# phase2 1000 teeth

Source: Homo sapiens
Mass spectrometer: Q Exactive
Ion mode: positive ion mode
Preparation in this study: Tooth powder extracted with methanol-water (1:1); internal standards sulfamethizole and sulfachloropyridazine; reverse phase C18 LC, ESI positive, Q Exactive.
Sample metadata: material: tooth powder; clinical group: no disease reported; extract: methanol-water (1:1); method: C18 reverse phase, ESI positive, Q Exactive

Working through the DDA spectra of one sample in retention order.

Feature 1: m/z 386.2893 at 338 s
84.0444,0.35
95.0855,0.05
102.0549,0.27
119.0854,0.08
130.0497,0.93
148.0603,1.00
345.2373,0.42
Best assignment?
[M+H]+ of C21H39NO5; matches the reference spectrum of CCCCCCCCCCCCCCCC(=O)NC(CCC(=O)O)C(=O)O. Chain isomers are possible.
Peak assignments: 148.0603 C5H10NO4+ | 130.0497 C5H8NO3+ | 102.0549 C4H8NO2+ | 95.0855 C7H11+ | 84.0444 C4H6NO+

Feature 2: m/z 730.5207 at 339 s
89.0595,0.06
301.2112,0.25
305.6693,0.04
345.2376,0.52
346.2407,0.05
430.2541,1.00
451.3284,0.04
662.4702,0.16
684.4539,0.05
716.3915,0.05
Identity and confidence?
Unknown.

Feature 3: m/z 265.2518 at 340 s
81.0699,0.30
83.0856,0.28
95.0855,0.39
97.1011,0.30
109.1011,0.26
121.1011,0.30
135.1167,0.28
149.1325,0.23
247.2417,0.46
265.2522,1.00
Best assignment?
Composition C18H33O+; not identified further. Class: Fatty Acyls. (p = 1.00).
Peak assignments: 265.2522 precursor | 247.2417 C18H31+ | 149.1325 C11H17+ | 135.1167 C10H15+ | 121.1011 C9H13+ | 109.1011 C8H13+ | 97.1011 C7H13+ | 95.0855 C7H11+ | 83.0856 C6H11+ | 81.0699 C6H9+

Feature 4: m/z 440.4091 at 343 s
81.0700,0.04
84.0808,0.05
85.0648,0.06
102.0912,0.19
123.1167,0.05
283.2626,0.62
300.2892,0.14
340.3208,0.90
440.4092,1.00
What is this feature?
C27H54NO3+; most likely C27H53NO3 as [M+H]+. No structure assigned. Class: Fatty Acyls. (p = 0.98).
Peak assignments: 440.4092 precursor | 340.3208 C21H42NO2+ | 300.2892 C18H38NO2+ | 283.2626 C18H35O2+ | 123.1167 C9H15+ | 102.0912 C5H12NO+ | 85.0648 C5H9O+ | 84.0808 C5H10N+ | 81.0700 C6H9+
Candidates for C27H53NO3 [M+H]+, with the chance of each: CCCCCCCCCCCCCCCC(=O)OCCN1C(C)(C)CC(O)CC1(C)C (in silico): 0.20 | something else: 0.80

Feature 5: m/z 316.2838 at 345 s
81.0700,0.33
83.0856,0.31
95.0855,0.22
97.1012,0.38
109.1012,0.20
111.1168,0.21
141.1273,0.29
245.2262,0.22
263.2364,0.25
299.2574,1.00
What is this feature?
Composition C18H38NO3+; not identified further. (p = 1.00).
Peak assignments: 299.2574 C18H35O3+ | 263.2364 C18H31O+ | 245.2262 C18H29+ | 141.1273 C9H17O+ | 111.1168 C8H15+ | 109.1012 C8H13+ | 97.1012 C7H13+ | 95.0855 C7H11+ | 83.0856 C6H11+ | 81.0700 C6H9+

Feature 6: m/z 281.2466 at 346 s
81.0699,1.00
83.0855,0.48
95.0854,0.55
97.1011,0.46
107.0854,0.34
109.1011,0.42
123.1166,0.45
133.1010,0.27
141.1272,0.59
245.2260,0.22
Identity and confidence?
Composition C18H33O2+; not identified further. (p = 1.00).
Peak assignments: 245.2260 C18H29+ | 141.1272 C9H17O+ | 133.1010 C10H13+ | 123.1166 C9H15+ | 109.1011 C8H13+ | 107.0854 C8H11+ | 97.1011 C7H13+ | 95.0854 C7H11+ | 83.0855 C6H11+ | 81.0699 C6H9+

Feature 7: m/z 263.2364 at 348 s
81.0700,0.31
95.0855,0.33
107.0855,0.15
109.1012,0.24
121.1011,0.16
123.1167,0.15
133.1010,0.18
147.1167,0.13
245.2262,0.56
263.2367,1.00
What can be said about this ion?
Composition C18H31O+; not identified further. Class: Fatty Acyls. (p = 1.00).
Peak assignments: 263.2367 precursor | 245.2262 C18H29+ | 147.1167 C11H15+ | 133.1010 C10H13+ | 123.1167 C9H15+ | 121.1011 C9H13+ | 109.1012 C8H13+ | 107.0855 C8H11+ | 95.0855 C7H11+ | 81.0700 C6H9+

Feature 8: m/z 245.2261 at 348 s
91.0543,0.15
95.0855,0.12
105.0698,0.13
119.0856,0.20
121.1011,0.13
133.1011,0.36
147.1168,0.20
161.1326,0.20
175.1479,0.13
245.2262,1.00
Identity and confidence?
Composition C18H29+; not identified further. (p = 1.00) May be an in-source fragment of 5.
Peak assignments: 245.2262 precursor | 175.1479 C13H19+ | 161.1326 C12H17+ | 147.1168 C11H15+ | 133.1011 C10H13+ | 121.1011 C9H13+ | 119.0856 C9H11+ | 105.0698 C8H9+ | 95.0855 C7H11+ | 91.0543 C7H7+

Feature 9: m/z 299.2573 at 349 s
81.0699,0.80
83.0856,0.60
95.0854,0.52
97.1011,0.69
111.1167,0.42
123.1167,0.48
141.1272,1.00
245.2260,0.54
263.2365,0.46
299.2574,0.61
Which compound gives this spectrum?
Composition C18H35O3+; not identified further. (p = 1.00).
Peak assignments: 299.2574 precursor | 263.2365 C18H31O+ | 245.2260 C18H29+ | 141.1272 C9H17O+ | 123.1167 C9H15+ | 111.1167 C8H15+ | 97.1011 C7H13+ | 95.0854 C7H11+ | 83.0856 C6H11+ | 81.0699 C6H9+

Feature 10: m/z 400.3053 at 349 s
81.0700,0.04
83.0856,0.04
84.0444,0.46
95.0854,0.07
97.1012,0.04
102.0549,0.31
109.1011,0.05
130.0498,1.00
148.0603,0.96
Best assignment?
[M+H]+ of C22H41NO5; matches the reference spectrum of CCCCCCCCCCCCCCCCC(=O)NC(CCC(=O)O)C(=O)O. Branching and double-bond position are not determined by this spectrum.
Peak assignments: 148.0603 C5H10NO4+ | 130.0498 C5H8NO3+ | 109.1011 C8H13+ | 102.0549 C4H8NO2+ | 97.1012 C7H13+ | 95.0854 C7H11+ | 84.0444 C4H6NO+ | 83.0856 C6H11+ | 81.0700 C6H9+

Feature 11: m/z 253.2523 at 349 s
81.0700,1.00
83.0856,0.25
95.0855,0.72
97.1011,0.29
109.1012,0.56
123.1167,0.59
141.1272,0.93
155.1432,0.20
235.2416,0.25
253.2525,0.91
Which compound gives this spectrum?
Composition C17H33O+; not identified further. (p = 1.00).
Peak assignments: 253.2525 precursor | 235.2416 C17H31+ | 155.1432 C10H19O+ | 141.1272 C9H17O+ | 123.1167 C9H15+ | 109.1012 C8H13+ | 97.1011 C7H13+ | 95.0855 C7H11+ | 83.0856 C6H11+ | 81.0700 C6H9+

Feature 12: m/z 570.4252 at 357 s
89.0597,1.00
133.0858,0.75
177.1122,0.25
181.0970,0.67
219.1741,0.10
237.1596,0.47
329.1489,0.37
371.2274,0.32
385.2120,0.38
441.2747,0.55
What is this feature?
[M+NH4]+ of C34H52N2O4: Antioxidant 1024, CC(C)(C)c1cc(CCC(=O)NNC(=O)CCc2cc(C(C)(C)C)c(O)c(C(C)(C)C)c2)cc(C(C)(C)C)c1O. (p = 0.92).
Peak assignments: 441.2747 C26H37N2O4+ | 385.2120 C22H29N2O4+ | 329.1489 C18H21N2O4+ | 237.1596 C13H21N2O2+ | 219.1741 C15H23O+ (piece *Cc1cc(C(C)(C)C)c(O)c(C(C)(C)C)c1) | 181.0970 C9H13N2O2+
Candidates for C34H52N2O4 [M+NH4]+, with the chance of each: Antioxidant 1024, CC(C)(C)c1cc(CCC(=O)NNC(=O)CCc2cc(C(C)(C)C)c(O)c(C(C)(C)C)c2)cc(C(C)(C)C)c1O: 0.92 | something else: 0.08
